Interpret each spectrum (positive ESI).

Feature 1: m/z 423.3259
423.327,100% [C29H43O2+ precursor]
95.085,44% [C7H11+]
109.101,37% [C8H13+]
145.101,37% [C11H13+]
173.133,35% [C13H17+]
187.148,35% [C14H19+]
147.117,31% [C11H15+]
121.101,31% [C9H13+]
175.148,30% [C13H19+]
203.179,28% [C15H23+]
201.164,28% [C15H21+]
107.085,28% [C8H11+]
159.117,28% [C12H15+]
119.086,28% [C9H11+]
81.070,27% [C6H9+]
177.164,27% [C13H21+]
189.164,25% [C14H21+]
161.133,22% [C12H17+]
233.154,21% [C15H21O2+]
133.101,21% [C10H13+]
149.133,20% [C11H17+]
135.117,19% [C10H15+]
163.148,17% [C12H19+]
93.070,15% [C7H9+]
185.133,15% [C14H17+]
105.070,8% [C8H9+]
199.148,8% [C15H19+]
69.070,8% [C5H9+]
131.086,8% [C10H11+]
377.323,7%
213.164,7% [C16H21+]
215.179,7% [C16H23+]
122.105,6%
229.194,6% [C17H25+]
405.316,6% [C29H41O+ (H2O lost)]
123.117,6% [C9H15+]
Annotation: The ion is C29H43O2+. Confidence 1.00. RT 358 s.

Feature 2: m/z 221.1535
161.133,100% [C12H17+ (C2H4O2 lost)]
221.154,66% [C14H21O2+ precursor]
107.086,38% [C8H11+]
203.143,36% [C14H19O+ (H2O lost)]
119.086,21% [C9H11+]
159.117,18% [C12H15+ (C2H6O2 lost)]
105.070,18% [C8H9+]
185.133,18% [C14H17+ (2 H2O lost)]
93.070,17% [C7H9+]
175.148,16% [C13H19+ (CH2O2 lost)]
81.070,15% [C6H9+]
133.101,11% [C10H13+ (C4H8O2 lost)]
165.091,11% [C10H13O2+ (C4H8 lost)]
95.086,9% [C7H11+]
121.101,7% [C9H13+]
162.136,7%
161.096,7% [C11H13O+ (C3H8O lost)]
147.080,6% [C10H11O+ (C4H10O lost)]
143.085,6% [C11H11+ (C3H10O2 lost)]
85.065,5% [C5H9O+]
69.070,5% [C5H9+]
127.075,5% [C7H11O2+ (C7H10 lost)]
79.054,5% [C6H7+]
157.101,5% [C12H13+ (C2H8O2 lost)]
175.112,4% [C12H15O+ (C2H6O lost)]
Annotation: The ion is C14H21O2+. Confidence 1.00. RT 346 s.

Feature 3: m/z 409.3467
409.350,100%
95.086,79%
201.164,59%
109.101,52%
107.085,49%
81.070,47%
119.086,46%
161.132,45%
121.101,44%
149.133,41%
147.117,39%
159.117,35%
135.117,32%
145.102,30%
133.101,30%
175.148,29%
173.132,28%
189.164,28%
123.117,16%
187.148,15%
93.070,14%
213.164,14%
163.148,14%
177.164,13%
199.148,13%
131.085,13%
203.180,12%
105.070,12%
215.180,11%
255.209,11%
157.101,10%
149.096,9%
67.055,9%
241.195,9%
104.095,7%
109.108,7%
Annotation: No annotation. RT 354 s.

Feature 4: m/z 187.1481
187.148,100% [C14H19+ precursor]
145.101,57% [C11H13+ (C3H6 lost)]
159.117,18% [C12H15+ (C2H4 lost)]
88.022,15%
122.965,7%
131.085,7% [C10H11+ (C4H8 lost)]
83.086,5% [C6H11+]
129.119,4%
Annotation: The ion is C14H19+. Confidence 1.00. RT 355 s.

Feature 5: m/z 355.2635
355.263,100% [C24H35O2+ precursor]
81.070,19% [C6H9+]
159.117,16% [C12H15+]
199.148,15% [C15H19+]
147.117,15% [C11H15+]
145.102,10% [C11H13+]
107.086,8% [C8H11+]
133.102,8% [C10H13+]
227.180,7% [C17H23+]
119.086,7% [C9H11+]
301.253,7% [C21H33O+ (C3H2O lost)]
135.117,7% [C10H15+]
175.148,7% [C13H19+]
213.163,6% [C16H21+]
105.070,6% [C8H9+]
337.251,6%
309.257,6% [C23H33+ (CH2O2 lost)]
109.101,6% [C8H13+]
95.086,6% [C7H11+]
161.132,6% [C12H17+]
149.132,5% [C11H17+]
121.101,5% [C9H13+]
187.149,5%
319.243,4% [C24H31+ (2 H2O lost)]
116.062,3% [C9H8+•]
Annotation: The ion is C24H35O2+. Likely class: Steroids and steroid derivatives. Confidence 1.00. RT 338 s.

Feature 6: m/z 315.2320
315.232,100% [C21H31O2+ precursor]
135.081,22% [C9H11O+]
107.086,14% [C8H11+]
297.220,12%
161.132,11% [C12H17+]
93.070,9% [C7H9+]
281.159,8%
81.070,7% [C6H9+]
133.101,7% [C10H13+]
161.077,6%
Annotation: The ion is C21H31O2+. Likely class: Steroids and steroid derivatives. Confidence 0.99. RT 342 s.
Possible structures (probability): C=CC1CC2(C)C(=CC1=O)CCC1C2CCC2(C)C(O)CCC12 as [M+H]+ (9%); CC1CC2(C)C(=CC1=O)CCC1C2C(O)CC2(C)C1CCC2(C)O as [M+H-H2O]+ (6%); CC1=CC2(C)C(=CC1=O)CCC1C2CCC2(C)C1CCC2(C)O as [M+H]+ (in silico) (5%); C=C1C(=C)C2(C)C(CCC3C4CCC(O)C4(C)CCC32)CC1=O as [M+H]+ (5%); something else (75%)

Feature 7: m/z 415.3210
119.086,100% [C9H11+]
415.325,23% [C27H43O3+ precursor]
95.086,11% [C7H11+]
135.116,9% [C10H15+]
161.133,8% [C12H17+]
81.070,5% [C6H9+]
215.180,5% [C16H23+]
147.117,4% [C11H15+]
Annotation: The ion is C27H43O3+. Confidence 1.00. RT 339 s.

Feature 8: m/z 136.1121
136.112,100% [C9H14N+ precursor]
93.070,13% [C7H9+ (C2H5N lost)]
107.086,12% [C8H11+ (CH3N lost)]
79.054,8% [C6H7+ (C3H7N lost)]
121.089,7% [C8H11N+•]
81.070,5% [C6H9+ (C3H5N lost)]
67.054,3% [C5H7+ (C4H7N lost)]
91.054,2% [C7H7+ (C2H7N lost)]
94.073,1%
55.055,1% [C4H7+ (C5H7N lost)]
95.086,1% [C7H11+ (C2H3N lost)]
108.089,1%
70.942,1%
81.888,1%
122.931,1%
68.006,1%
70.993,1%
92.017,1%
Annotation: The ion is C9H14N+. Confidence 1.00. RT 343 s.

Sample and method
Sample origin: Rattus
Instrument: Q Exactive
Preparation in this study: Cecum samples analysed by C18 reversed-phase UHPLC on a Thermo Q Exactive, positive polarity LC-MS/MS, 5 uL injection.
Material: cecum
Method: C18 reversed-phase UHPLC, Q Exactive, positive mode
Project: SEED - Rat Cecum
Tags: SEED, CMI, rat, cecum
Accession: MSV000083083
